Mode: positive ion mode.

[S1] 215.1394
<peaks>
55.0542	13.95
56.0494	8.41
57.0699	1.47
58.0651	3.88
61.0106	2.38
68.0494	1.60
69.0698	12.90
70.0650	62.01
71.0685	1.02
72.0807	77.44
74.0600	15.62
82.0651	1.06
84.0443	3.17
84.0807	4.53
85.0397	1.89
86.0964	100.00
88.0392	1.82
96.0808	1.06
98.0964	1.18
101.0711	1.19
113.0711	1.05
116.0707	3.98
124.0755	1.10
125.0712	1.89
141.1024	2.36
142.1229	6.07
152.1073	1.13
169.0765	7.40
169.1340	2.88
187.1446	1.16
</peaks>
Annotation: Ion formula C10H19N2O3+; adduct and structure open. Possibly formed in the source. (p = 1.00). Observed at 3.0 min.
Peaks:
  55.0542 C4H7+
  56.0494 C3H6N+
  69.0698 C5H9+
  70.0650 C4H8N+
  72.0807 C4H10N+
  74.0600 C3H8NO+
  84.0807 C5H10N+
  86.0964 C5H12N+
  142.1229 C8H16NO+

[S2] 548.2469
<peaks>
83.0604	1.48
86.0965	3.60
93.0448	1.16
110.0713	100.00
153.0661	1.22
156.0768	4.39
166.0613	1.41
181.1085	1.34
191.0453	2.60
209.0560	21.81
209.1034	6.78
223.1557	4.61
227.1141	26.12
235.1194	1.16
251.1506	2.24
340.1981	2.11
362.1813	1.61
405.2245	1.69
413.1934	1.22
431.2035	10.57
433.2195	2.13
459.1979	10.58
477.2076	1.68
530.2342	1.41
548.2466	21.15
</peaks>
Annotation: C24H34N7O8+; most likely C24H33N7O8 as [M+H]+. No structure assigned. Likely class: Polypeptides. (p = 0.97). Observed at 3.0 min.
Peaks:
  110.0713 C5H8N3+
  156.0768 C6H10N3O2+
  209.0560 C9H9N2O4+
  209.1034 C9H13N4O2+
  223.1557 C11H19N4O+
  227.1141 C9H15N4O3+
  431.2035 C20H27N6O5+
  459.1979 C21H27N6O6+
  548.2466 C24H34N7O8+ precursor

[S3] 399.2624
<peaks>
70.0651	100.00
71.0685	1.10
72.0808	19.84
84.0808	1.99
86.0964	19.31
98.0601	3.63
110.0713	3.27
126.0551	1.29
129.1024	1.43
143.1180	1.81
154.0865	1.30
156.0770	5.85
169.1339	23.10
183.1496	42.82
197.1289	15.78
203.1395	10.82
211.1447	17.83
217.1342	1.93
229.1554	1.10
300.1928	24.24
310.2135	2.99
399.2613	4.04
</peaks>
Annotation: C19H35N4O5+; most likely C19H34N4O5 as [M+H]+. No structure assigned. Likely class: Polypeptides. (p = 1.00). Observed at 3.0 min.
Peaks:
  70.0651 C4H8N+
  72.0808 C4H10N+
  86.0964 C5H12N+
  156.0770 C6H10N3O2+
  169.1339 C9H17N2O+
  183.1496 C10H19N2O+
  197.1289 C10H17N2O2+
  203.1395 C9H19N2O3+
  211.1447 C11H19N2O2+
  399.2613 C19H35N4O5+ precursor

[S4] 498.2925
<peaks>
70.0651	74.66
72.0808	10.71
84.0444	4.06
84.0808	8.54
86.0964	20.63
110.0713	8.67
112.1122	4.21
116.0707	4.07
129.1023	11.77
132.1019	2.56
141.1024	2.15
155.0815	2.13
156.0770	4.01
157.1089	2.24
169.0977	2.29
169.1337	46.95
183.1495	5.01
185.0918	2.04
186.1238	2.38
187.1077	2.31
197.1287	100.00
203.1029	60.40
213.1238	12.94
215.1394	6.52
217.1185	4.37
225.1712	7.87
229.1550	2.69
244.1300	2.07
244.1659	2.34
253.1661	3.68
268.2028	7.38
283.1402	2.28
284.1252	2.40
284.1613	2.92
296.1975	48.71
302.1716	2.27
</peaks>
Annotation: C23H40N5O7+; most likely C23H39N5O7 as [M+H]+. No structure assigned. Likely class: Polypeptides. (p = 0.96). Observed at 3.0 min.
Peaks:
  70.0651 C4H8N+
  72.0808 C4H10N+
  84.0444 C4H6NO+
  84.0808 C5H10N+
  86.0964 C5H12N+
  110.0713 C5H8N3+
  112.1122 C7H14N+
  116.0707 C5H10NO2+
  129.1023 C6H13N2O+
  156.0770 C6H10N3O2+
  169.1337 C9H17N2O+
  183.1495 C10H19N2O+
  197.1287 C10H17N2O2+
  203.1029 C8H15N2O4+
  213.1238 C10H17N2O3+
  215.1394 C10H19N2O3+
  217.1185 C9H17N2O4+
  225.1712 C11H21N4O+
  268.2028 C14H26N3O2+
  296.1975 C15H26N3O3+

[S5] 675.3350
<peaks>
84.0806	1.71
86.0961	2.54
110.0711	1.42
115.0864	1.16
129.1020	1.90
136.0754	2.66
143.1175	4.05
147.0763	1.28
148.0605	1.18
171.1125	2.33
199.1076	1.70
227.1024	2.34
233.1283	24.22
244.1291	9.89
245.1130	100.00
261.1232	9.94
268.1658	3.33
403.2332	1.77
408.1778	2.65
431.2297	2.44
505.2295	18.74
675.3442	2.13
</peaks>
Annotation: C32H47N6O10+; most likely C32H46N6O10 as [M+H]+. No structure assigned. (p = 0.96). Observed at 3.1 min.
Peaks:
  143.1175 C7H15N2O+
  233.1283 C13H17N2O2+
  244.1291 C10H18N3O4+
  245.1130 C10H17N2O5+
  261.1232 C14H17N2O3+
  505.2295 C24H33N4O8+

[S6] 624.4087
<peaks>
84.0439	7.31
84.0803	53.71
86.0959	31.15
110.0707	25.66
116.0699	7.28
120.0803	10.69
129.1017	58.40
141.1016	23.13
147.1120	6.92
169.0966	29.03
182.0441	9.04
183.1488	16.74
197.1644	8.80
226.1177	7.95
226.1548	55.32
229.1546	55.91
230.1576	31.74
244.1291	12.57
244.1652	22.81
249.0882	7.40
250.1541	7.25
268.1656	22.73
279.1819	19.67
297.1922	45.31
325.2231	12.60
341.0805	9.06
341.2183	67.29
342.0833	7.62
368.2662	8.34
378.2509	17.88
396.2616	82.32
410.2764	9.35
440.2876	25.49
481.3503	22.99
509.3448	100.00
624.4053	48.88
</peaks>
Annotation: C30H54N7O7+; most likely C30H53N7O7 as [M+H]+. No structure assigned. Likely class: Polypeptides. (p = 0.99). Observed at 3.0 min.
Peaks:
  84.0439 C4H6NO+
  84.0803 C5H10N+
  86.0959 C5H12N+
  110.0707 C5H8N3+
  116.0699 C5H10NO2+
  120.0803 C8H10N+
  129.1017 C6H13N2O+
  141.1016 C7H13N2O+
  147.1120 C6H15N2O2+
  169.0966 C8H13N2O2+
  182.0441 C8H8NO4+
  183.1488 C10H19N2O+
  197.1644 C11H21N2O+
  226.1177 C10H16N3O3+
  226.1548 C11H20N3O2+
  229.1546 C11H21N2O3+
  244.1291 C10H18N3O4+
  244.1652 C11H22N3O3+
  249.0882 C13H9N6+
  250.1541 C13H20N3O2+
  268.1656 C13H22N3O3+
  279.1819 C14H23N4O2+
  297.1922 C14H25N4O3+
  341.0805 C22H13O4+
  341.2183 C16H29N4O4+
  342.0833 C15H12N5O5+
  368.2662 C18H34N5O3+
  378.2509 C19H32N5O3+
  410.2764 C20H36N5O4+
  440.2876 C21H38N5O5+
  509.3448 C25H45N6O5+
  624.4053 C30H54N7O7+ precursor

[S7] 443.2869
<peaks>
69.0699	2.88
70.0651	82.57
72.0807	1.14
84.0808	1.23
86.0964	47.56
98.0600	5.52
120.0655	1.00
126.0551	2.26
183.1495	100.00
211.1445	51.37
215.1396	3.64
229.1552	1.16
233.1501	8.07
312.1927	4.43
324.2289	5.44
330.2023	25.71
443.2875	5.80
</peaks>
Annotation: C21H39N4O6+; most likely C21H38N4O6 as [M+H]+. No structure assigned. (p = 1.00). Observed at 3.1 min.
Peaks:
  70.0651 C4H8N+
  86.0964 C5H12N+
  98.0600 C5H8NO+
  183.1495 C10H19N2O+
  211.1445 C11H19N2O2+
  233.1501 C10H21N2O4+
  312.1927 C15H26N3O4+
  324.2289 C17H30N3O3+
  330.2023 C15H28N3O5+
  443.2875 C21H39N4O6+ precursor
Candidates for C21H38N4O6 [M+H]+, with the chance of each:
  CCC(C)C(N)C(=O)N1CCCC1C(=O)NC(C(=O)NC(C(=O)O)C(C)O)C(C)CC (in silico): 6%
  CCC(C)C(N)C(=O)N1CCCC1C(=O)NC(CC(C)C)C(=O)NC(C(=O)O)C(C)O (in silico): 4%
  none of these: 90%

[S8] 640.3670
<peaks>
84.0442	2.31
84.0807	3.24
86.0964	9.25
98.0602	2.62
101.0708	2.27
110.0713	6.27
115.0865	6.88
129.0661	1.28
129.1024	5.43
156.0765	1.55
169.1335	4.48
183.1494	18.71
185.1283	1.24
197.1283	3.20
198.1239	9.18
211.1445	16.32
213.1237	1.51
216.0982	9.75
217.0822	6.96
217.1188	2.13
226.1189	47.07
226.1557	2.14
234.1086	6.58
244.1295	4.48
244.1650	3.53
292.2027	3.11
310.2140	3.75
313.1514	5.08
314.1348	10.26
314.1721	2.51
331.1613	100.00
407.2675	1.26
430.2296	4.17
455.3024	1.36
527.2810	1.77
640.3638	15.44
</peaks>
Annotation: C29H50N7O9+; most likely C29H49N7O9 as [M+H]+. No structure assigned. Likely class: Polypeptides. (p = 0.95). Observed at 3.1 min.
Peaks:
  86.0964 C5H12N+
  110.0713 C5H8N3+
  115.0865 C5H11N2O+
  129.1024 C6H13N2O+
  169.1335 C9H17N2O+
  183.1494 C10H19N2O+
  198.1239 C9H16N3O2+
  211.1445 C11H19N2O2+
  217.0822 C8H13N2O5+
  226.1189 C10H16N3O3+
  234.1086 C8H16N3O5+
  313.1514 C13H21N4O5+
  331.1613 C13H23N4O6+
  430.2296 C18H32N5O7+
  640.3638 C29H50N7O9+ precursor

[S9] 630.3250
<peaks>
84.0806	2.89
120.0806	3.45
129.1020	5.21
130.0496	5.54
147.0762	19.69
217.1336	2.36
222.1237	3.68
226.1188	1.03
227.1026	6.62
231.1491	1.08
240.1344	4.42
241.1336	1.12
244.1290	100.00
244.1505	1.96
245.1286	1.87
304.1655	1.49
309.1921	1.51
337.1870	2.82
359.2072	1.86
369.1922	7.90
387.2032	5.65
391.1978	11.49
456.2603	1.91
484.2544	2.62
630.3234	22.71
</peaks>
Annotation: C30H44N7O8+; most likely C30H43N7O8 as [M+H]+. No structure assigned. (p = 0.99). Observed at 3.0 min.
Peaks:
  129.1020 C6H13N2O+
  130.0496 C5H8NO3+
  147.0762 C5H11N2O3+
  227.1026 C10H15N2O4+
  240.1344 C11H18N3O3+
  244.1290 C10H18N3O4+
  387.2032 C20H27N4O4+
  391.1978 C19H27N4O5+
  630.3234 C30H44N7O8+ precursor
Candidates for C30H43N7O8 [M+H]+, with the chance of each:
  NCCCCC(NC(=O)C1CCC(=O)N1)C(=O)NC(Cc1ccccc1)C(=O)N1CCCC1C(=O)NC(CCC(N)=O)C(=O)O (in silico): 23%
  none of these: 77%

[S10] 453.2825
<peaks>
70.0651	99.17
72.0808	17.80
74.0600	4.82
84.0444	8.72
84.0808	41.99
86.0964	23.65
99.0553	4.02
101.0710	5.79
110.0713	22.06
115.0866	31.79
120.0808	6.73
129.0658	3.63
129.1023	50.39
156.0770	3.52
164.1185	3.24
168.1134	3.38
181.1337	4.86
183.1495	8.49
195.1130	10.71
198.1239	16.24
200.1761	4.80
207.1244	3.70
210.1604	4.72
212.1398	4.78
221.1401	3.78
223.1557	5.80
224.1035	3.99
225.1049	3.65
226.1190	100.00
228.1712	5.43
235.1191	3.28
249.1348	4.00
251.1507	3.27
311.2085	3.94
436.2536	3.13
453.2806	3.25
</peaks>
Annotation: C21H37N6O5+; most likely C21H36N6O5 as [M+H]+. No structure assigned. Likely class: Carboxylic acids and derivatives. (p = 0.98). Observed at 3.0 min.
Peaks:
  70.0651 C4H8N+
  72.0808 C4H10N+
  74.0600 C3H8NO+
  84.0444 C4H6NO+
  84.0808 C5H10N+
  86.0964 C5H12N+
  99.0553 C4H7N2O+
  101.0710 C4H9N2O+
  110.0713 C5H8N3+
  115.0866 C5H11N2O+
  120.0808 C8H10N+
  129.1023 C6H13N2O+
  181.1337 C10H17N2O+
  183.1495 C10H19N2O+
  195.1130 C10H15N2O2+
  198.1239 C9H16N3O2+
  200.1761 C10H22N3O+
  210.1604 C11H20N3O+
  212.1398 C10H18N3O2+
  223.1557 C11H19N4O+
  226.1190 C10H16N3O3+
  228.1712 C11H22N3O2+
  249.1348 C12H17N4O2+
  453.2806 C21H37N6O5+ precursor
Candidates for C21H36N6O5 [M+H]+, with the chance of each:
  CC(C)C1NC(=O)C(CCCCN)NC(=O)C(CCC(N)=O)NC(=O)C2CCCN2C1=O (in silico): 7%
  CC(C)C1NC(=O)C(CCC(N)=O)NC(=O)C2CCCN2C(=O)C(CCCCN)NC1=O (in silico): 4%
  none of these: 89%

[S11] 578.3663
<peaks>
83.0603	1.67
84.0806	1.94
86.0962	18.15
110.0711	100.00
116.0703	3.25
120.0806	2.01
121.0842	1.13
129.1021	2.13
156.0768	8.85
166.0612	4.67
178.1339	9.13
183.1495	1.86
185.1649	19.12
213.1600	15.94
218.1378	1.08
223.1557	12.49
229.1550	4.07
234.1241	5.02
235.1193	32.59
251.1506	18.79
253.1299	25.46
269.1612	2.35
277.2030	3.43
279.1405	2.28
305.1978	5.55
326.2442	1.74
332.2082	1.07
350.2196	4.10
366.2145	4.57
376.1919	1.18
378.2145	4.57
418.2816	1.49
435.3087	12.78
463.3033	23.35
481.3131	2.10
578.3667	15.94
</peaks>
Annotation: C28H48N7O6+; most likely C28H47N7O6 as [M+H]+. No structure assigned. Likely class: Polypeptides. (p = 1.00). Observed at 3.1 min.
Peaks:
  86.0962 C5H12N+
  110.0711 C5H8N3+
  156.0768 C6H10N3O2+
  166.0612 C7H8N3O2+
  178.1339 C10H16N3+
  185.1649 C10H21N2O+
  213.1600 C11H21N2O2+
  223.1557 C11H19N4O+
  229.1550 C11H21N2O3+
  234.1241 C12H16N3O2+
  235.1193 C11H15N4O2+
  251.1506 C12H19N4O2+
  253.1299 C11H17N4O3+
  305.1978 C16H25N4O2+
  350.2196 C17H28N5O3+
  366.2145 C17H28N5O4+
  378.2145 C18H28N5O4+
  463.3033 C23H39N6O4+
  578.3667 C28H48N7O6+ precursor

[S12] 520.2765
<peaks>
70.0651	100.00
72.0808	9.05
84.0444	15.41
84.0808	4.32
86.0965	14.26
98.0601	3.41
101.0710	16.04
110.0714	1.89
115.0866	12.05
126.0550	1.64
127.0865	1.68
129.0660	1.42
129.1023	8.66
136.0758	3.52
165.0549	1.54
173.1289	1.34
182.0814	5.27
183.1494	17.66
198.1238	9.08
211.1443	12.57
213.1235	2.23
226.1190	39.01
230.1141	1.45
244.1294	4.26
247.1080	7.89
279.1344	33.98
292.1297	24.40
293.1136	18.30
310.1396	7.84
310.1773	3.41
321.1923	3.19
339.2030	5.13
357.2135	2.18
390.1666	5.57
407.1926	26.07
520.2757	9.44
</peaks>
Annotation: C25H38N5O7+; most likely C25H37N5O7 as [M+H]+. No structure assigned. (p = 0.99). Observed at 3.1 min.
Peaks:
  70.0651 C4H8N+
  72.0808 C4H10N+
  84.0444 C4H6NO+
  84.0808 C5H10N+
  86.0965 C5H12N+
  101.0710 C4H9N2O+
  115.0866 C5H11N2O+
  129.1023 C6H13N2O+
  182.0814 C9H12NO3+
  183.1494 C10H19N2O+
  198.1238 C9H16N3O2+
  211.1443 C11H19N2O2+
  226.1190 C10H16N3O3+
  244.1294 C10H18N3O4+
  247.1080 C13H15N2O3+
  279.1344 C14H19N2O4+
  292.1297 C14H18N3O4+
  293.1136 C14H17N2O5+
  310.1396 C14H20N3O5+
  339.2030 C16H27N4O4+
  390.1666 C19H24N3O6+
  407.1926 C19H27N4O6+
  520.2757 C25H38N5O7+ precursor

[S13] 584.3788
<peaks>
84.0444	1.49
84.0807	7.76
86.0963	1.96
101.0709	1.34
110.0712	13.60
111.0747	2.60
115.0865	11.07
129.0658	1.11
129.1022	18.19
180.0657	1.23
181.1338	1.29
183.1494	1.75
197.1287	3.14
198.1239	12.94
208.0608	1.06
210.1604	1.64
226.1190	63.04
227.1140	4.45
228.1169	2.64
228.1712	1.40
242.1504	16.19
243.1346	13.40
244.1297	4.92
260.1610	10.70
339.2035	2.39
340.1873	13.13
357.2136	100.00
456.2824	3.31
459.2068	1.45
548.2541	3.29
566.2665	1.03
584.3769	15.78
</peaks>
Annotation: C27H50N7O7+; most likely C27H49N7O7 as [M+H]+. No structure assigned. (p = 0.96). Observed at 3.0 min.
Peaks:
  84.0807 C5H10N+
  110.0712 C5H8N3+
  115.0865 C5H11N2O+
  129.1022 C6H13N2O+
  198.1239 C9H16N3O2+
  226.1190 C10H16N3O3+
  227.1140 C9H15N4O3+
  242.1504 C11H20N3O3+
  340.1873 C16H26N3O5+
  357.2136 C16H29N4O5+
  584.3769 C27H50N7O7+ precursor
Candidates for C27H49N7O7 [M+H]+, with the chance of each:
  CC(C)CC(NC(=O)C(CCC(N)=O)NC(=O)C1CCCN1C(=O)C(NC(=O)C(N)CCCCN)C(C)C)C(=O)O (in silico): 9%
  CCC(C)C(NC(=O)C(CCC(N)=O)NC(=O)C1CCCN1C(=O)C(NC(=O)C(N)CCCCN)C(C)C)C(=O)O (in silico): 3%
  none of these: 88%

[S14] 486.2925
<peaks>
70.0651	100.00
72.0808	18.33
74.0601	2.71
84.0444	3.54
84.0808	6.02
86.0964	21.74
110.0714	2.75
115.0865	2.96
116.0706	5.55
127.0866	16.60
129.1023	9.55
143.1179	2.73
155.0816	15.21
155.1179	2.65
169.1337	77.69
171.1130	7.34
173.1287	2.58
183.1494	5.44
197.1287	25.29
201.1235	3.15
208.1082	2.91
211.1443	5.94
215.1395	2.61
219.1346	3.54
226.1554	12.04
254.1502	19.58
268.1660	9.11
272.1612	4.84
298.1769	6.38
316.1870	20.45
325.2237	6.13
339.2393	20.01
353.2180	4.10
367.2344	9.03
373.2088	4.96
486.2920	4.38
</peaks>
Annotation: C22H40N5O7+; most likely C22H39N5O7 as [M+H]+. No structure assigned. Likely class: Polypeptides. (p = 0.96). Observed at 3.0 min.
Peaks:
  70.0651 C4H8N+
  72.0808 C4H10N+
  84.0808 C5H10N+
  86.0964 C5H12N+
  116.0706 C5H10NO2+
  127.0866 C6H11N2O+
  129.1023 C6H13N2O+
  155.0816 C7H11N2O2+
  169.1337 C9H17N2O+
  171.1130 C8H15N2O2+
  183.1494 C10H19N2O+
  197.1287 C10H17N2O2+
  211.1443 C11H19N2O2+
  226.1554 C11H20N3O2+
  254.1502 C12H20N3O3+
  268.1660 C13H22N3O3+
  272.1612 C12H22N3O4+
  298.1769 C14H24N3O4+
  316.1870 C14H26N3O5+
  325.2237 C16H29N4O3+
  339.2393 C17H31N4O3+
  353.2180 C17H29N4O4+
  367.2344 C18H31N4O4+
  373.2088 C16H29N4O6+
  486.2920 C22H40N5O7+ precursor

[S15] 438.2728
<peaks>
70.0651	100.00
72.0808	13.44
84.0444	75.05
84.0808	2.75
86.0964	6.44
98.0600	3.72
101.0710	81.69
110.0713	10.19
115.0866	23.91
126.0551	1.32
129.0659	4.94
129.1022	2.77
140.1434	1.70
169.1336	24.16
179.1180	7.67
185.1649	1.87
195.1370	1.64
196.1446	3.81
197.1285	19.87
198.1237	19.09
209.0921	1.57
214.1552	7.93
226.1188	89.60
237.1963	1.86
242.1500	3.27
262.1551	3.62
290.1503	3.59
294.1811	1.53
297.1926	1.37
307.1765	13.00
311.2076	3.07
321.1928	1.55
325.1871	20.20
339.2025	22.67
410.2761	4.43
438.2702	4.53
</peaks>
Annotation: C21H36N5O5+; most likely C21H35N5O5 as [M+H]+. No structure assigned. (p = 0.99). Observed at 3.1 min.
Peaks:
  70.0651 C4H8N+
  72.0808 C4H10N+
  84.0444 C4H6NO+
  86.0964 C5H12N+
  101.0710 C4H9N2O+
  110.0713 C5H8N3+
  115.0866 C5H11N2O+
  129.0659 C5H9N2O2+
  169.1336 C9H17N2O+
  179.1180 C10H15N2O+
  197.1285 C10H17N2O2+
  198.1237 C9H16N3O2+
  214.1552 C10H20N3O2+
  226.1188 C10H16N3O3+
  307.1765 C15H23N4O3+
  325.1871 C15H25N4O4+
  339.2025 C16H27N4O4+
  410.2761 C20H36N5O4+
  438.2702 C21H36N5O5+ precursor

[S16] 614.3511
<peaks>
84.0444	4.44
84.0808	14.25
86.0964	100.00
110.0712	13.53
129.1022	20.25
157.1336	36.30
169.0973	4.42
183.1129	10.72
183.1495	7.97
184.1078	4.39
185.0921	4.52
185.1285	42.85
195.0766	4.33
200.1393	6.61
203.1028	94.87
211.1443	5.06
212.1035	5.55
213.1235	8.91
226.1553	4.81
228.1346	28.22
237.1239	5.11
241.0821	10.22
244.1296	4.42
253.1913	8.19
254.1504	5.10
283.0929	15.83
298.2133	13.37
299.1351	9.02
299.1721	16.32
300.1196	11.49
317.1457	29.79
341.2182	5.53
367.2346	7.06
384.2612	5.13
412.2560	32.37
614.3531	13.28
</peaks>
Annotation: C27H48N7O9+; most likely C27H47N7O9 as [M+H]+. No structure assigned. Likely class: Polypeptides. (p = 1.00). Observed at 3.0 min.
Peaks:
  84.0444 C4H6NO+
  84.0808 C5H10N+
  86.0964 C5H12N+
  110.0712 C5H8N3+
  129.1022 C6H13N2O+
  157.1336 C8H17N2O+
  169.0973 C8H13N2O2+
  183.1129 C9H15N2O2+
  183.1495 C10H19N2O+
  184.1078 C8H14N3O2+
  185.0921 C8H13N2O3+
  185.1285 C9H17N2O2+
  195.0766 C9H11N2O3+
  200.1393 C9H18N3O2+
  203.1028 C8H15N2O4+
  211.1443 C11H19N2O2+
  212.1035 C9H14N3O3+
  213.1235 C10H17N2O3+
  226.1553 C11H20N3O2+
  228.1346 C10H18N3O3+
  237.1239 C12H17N2O3+
  241.0821 C10H13N2O5+
  253.1913 C14H25N2O2+
  254.1504 C12H20N3O3+
  298.2133 C15H28N3O3+
  299.1351 C12H19N4O5+
  299.1721 C13H23N4O4+
  317.1457 C12H21N4O6+
  367.2346 C18H31N4O4+
  384.2612 C18H34N5O4+
  412.2560 C19H34N5O5+
  614.3531 C27H48N7O9+ precursor

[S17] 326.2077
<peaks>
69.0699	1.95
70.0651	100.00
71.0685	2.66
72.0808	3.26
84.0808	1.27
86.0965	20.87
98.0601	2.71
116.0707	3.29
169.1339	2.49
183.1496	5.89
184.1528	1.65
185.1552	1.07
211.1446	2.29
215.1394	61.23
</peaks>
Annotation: C16H28N3O4+; most likely C16H27N3O4 as [M+H]+. No structure assigned. (p = 0.93). Observed at 3.0 min.
Peaks:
  70.0651 C4H8N+
  86.0965 C5H12N+
  183.1496 C10H19N2O+
  215.1394 C10H19N2O3+
Candidates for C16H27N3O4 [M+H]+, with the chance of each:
  Pro-Ile-Pro, CCC(C)C(NC(=O)C1CCCN1)C(=O)N1CCCC1C(=O)O: 15%
  Ile-Pro-Pro, CCC(C)C(N)C(=O)N1CCCC1C(=O)N1CCCC1C(=O)O: 8%
  Pro-Leu-Pro, CC(C)CC(NC(=O)C1CCCN1)C(=O)N1CCCC1C(=O)O: 7%
  none of these: 70%

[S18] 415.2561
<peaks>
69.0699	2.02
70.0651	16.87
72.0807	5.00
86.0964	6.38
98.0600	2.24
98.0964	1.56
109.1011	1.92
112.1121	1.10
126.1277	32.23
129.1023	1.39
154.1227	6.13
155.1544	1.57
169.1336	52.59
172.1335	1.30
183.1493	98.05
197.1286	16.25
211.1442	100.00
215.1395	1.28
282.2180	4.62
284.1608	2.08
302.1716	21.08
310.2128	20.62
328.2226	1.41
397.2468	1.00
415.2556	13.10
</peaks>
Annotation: C19H35N4O6+; most likely C19H34N4O6 as [M+H]+. No structure assigned. (p = 0.96). Observed at 3.0 min.
Peaks:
  70.0651 C4H8N+
  72.0807 C4H10N+
  86.0964 C5H12N+
  126.1277 C8H16N+
  154.1227 C9H16NO+
  169.1336 C9H17N2O+
  183.1493 C10H19N2O+
  197.1286 C10H17N2O2+
  211.1442 C11H19N2O2+
  282.2180 C15H28N3O2+
  302.1716 C13H24N3O5+
  310.2128 C16H28N3O3+
  415.2556 C19H35N4O6+ precursor

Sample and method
Source: Escherichia coli
Mass spectrometer: Orbitrap ID-X
Extract: XAD resin
Medium: LB
Method: Orbitrap ID-X LC-MS/MS
Title: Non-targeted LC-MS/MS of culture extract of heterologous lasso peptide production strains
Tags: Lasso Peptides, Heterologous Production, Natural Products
